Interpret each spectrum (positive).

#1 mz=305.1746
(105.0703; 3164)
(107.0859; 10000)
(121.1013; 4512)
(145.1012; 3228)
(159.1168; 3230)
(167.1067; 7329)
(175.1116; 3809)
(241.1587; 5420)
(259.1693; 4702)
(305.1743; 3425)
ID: Ion formula C18H25O4+; adduct and structure open. tR 4.3 min.
Peak formulas, by exact mass: 105.0703 C8H9+; 107.0859 C8H11+ loss of C10H14O4; 167.1067 C10H15O2+ loss of C8H10O2; 175.1116 C12H15O+ loss of C6H10O3; 241.1587 C17H21O+ loss of CH2O2 + H2O; 259.1693 C17H23O2+ loss of CH2O2; 305.1743 C18H25O4+ precursor

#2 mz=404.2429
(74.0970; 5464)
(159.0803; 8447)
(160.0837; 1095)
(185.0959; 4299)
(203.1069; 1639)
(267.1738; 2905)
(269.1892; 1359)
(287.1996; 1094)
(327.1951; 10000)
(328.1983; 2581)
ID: Ion formula C23H34NO5+; adduct and structure open. tR 4.4 min.
Peak formulas, by exact mass: 159.0803 C11H11O+; 185.0959 C13H13O+; 203.1069 C13H15O2+; 267.1738 C19H23O+ loss of C4H11NO4; 327.1951 C21H27O3+ loss of C2H7NO2

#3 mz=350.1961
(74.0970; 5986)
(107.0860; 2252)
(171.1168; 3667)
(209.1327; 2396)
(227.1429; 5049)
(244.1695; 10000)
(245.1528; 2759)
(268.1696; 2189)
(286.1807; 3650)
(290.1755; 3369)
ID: Ion formula C19H28NO5+; adduct and structure open. tR 4.4 min.
Peak formulas, by exact mass: 74.0970 C4H12N+; 107.0860 C8H11+; 171.1168 C13H15+ loss of C6H13NO5; 209.1327 C16H17+ loss of C3H11NO5; 227.1429 C16H19O+ loss of C3H9NO4; 244.1695 C16H22NO+ loss of C3H6O4; 268.1696 C18H22NO+ loss of CH6O4; 286.1807 C18H24NO2+ loss of CH2O2 + H2O; 290.1755 C17H24NO3+ loss of C2H4O2

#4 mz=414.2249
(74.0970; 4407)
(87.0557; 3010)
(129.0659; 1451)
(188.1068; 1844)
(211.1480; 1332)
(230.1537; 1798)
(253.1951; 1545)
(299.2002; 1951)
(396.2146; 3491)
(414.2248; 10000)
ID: Ion formula C22H33NNaO5+; adduct and structure open. This ion alone may not settle the call. tR 4.4 min.
Peak formulas, by exact mass: 74.0970 C4H12N+; 188.1068 C12H14NO+; 211.1480 C16H19+; 230.1537 C15H20NO+ loss of C7H13NaO4; 253.1951 C19H25+ loss of C3H8NNaO5; 299.2002 C20H27O2+ loss of C2H6NNaO3; 396.2146 C22H31NNaO4+ loss of H2O; 414.2248 C22H33NNaO5+ precursor

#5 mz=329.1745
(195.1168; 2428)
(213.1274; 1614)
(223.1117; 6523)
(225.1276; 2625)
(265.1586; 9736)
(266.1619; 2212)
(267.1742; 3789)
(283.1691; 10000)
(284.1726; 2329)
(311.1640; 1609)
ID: Ion formula C20H25O4+; adduct and structure open. tR 4.4 min.
Peak formulas, by exact mass: 195.1168 C15H15+ loss of C5H10O4; 213.1274 C15H17O+ loss of C5H8O3; 223.1117 C16H15O+ loss of C4H10O3; 225.1276 C16H17O+ loss of C4H8O3; 265.1586 C19H21O+ loss of CH2O2 + H2O; 267.1742 C19H23O+ loss of CH2O3; 283.1691 C19H23O2+ loss of CH2O2; 311.1640 C20H23O3+ loss of H2O

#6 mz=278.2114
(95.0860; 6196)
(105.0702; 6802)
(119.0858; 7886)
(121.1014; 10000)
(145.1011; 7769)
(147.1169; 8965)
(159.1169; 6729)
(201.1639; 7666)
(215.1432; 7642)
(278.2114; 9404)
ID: Ion formula C17H28NO2+; adduct and structure open. tR 4.4 min.
Peak formulas, by exact mass: 95.0860 C7H11+ loss of C10H17NO2; 105.0702 C8H9+ loss of C9H19NO2; 119.0858 C9H11+ loss of C8H17NO2; 201.1639 C15H21+ loss of C2H7NO2; 215.1432 C15H19O+ loss of C2H9NO; 278.2114 C17H28NO2+ precursor

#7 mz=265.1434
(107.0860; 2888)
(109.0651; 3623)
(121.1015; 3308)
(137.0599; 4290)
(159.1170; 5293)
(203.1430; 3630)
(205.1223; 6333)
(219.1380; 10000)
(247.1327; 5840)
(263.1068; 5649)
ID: Likely formula C15H20O4 ([M+H]+, ion C15H21O4+). tR 4.3 min.
Possible structures for C15H20O4 [M+H]+ (probability): Burrodin, C=C1C(=O)OC2CC(C)C3C(O)CC(=O)C3(C)CC12: 0.15; CC(C(=O)O)=C1CCC2(C)CCC(=O)C(C)C2C1=O: 0.04; C=C1C2(CC=O)OC(OC2=O)C2(C)C(C)CCC12C: 0.03; something else: 0.78
Peak formulas, by exact mass: 107.0860 C8H11+ loss of C7H10O4; 109.0651 C7H9O+ loss of C8H12O3; 137.0599 C8H9O2+ loss of C7H12O2; 203.1430 C14H19O+ loss of CH2O3; 205.1223 C13H17O2+ loss of C2H4O2; 219.1380 C14H19O2+ loss of CH2O2; 247.1327 C15H19O3+ loss of H2O

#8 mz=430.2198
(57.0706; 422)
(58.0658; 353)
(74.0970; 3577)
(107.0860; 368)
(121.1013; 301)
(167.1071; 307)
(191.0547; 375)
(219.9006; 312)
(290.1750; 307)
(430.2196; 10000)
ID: Ion formula C22H33NNaO6+; adduct and structure open. This ion alone may not settle the call. tR 4.3 min.
Peak formulas, by exact mass: 57.0706 C4H9+; 58.0658 C3H8N+; 74.0970 C4H12N+; 107.0860 C8H11+; 167.1071 C10H15O2+; 191.0547 C7H11O6+; 290.1750 C17H24NO3+ loss of C5H9NaO3; 430.2196 C22H33NNaO6+ precursor

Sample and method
Source given for the study: environmental samples
Mass spectrometer: Q Exactive HF
Preparation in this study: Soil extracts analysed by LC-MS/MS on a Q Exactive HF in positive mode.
Material: forest soil
Setting: forest
Method: positive mode LC-MS/MS, Q Exactive HF
Dataset: Tuebingen Forest Soil Meta-Metabolome
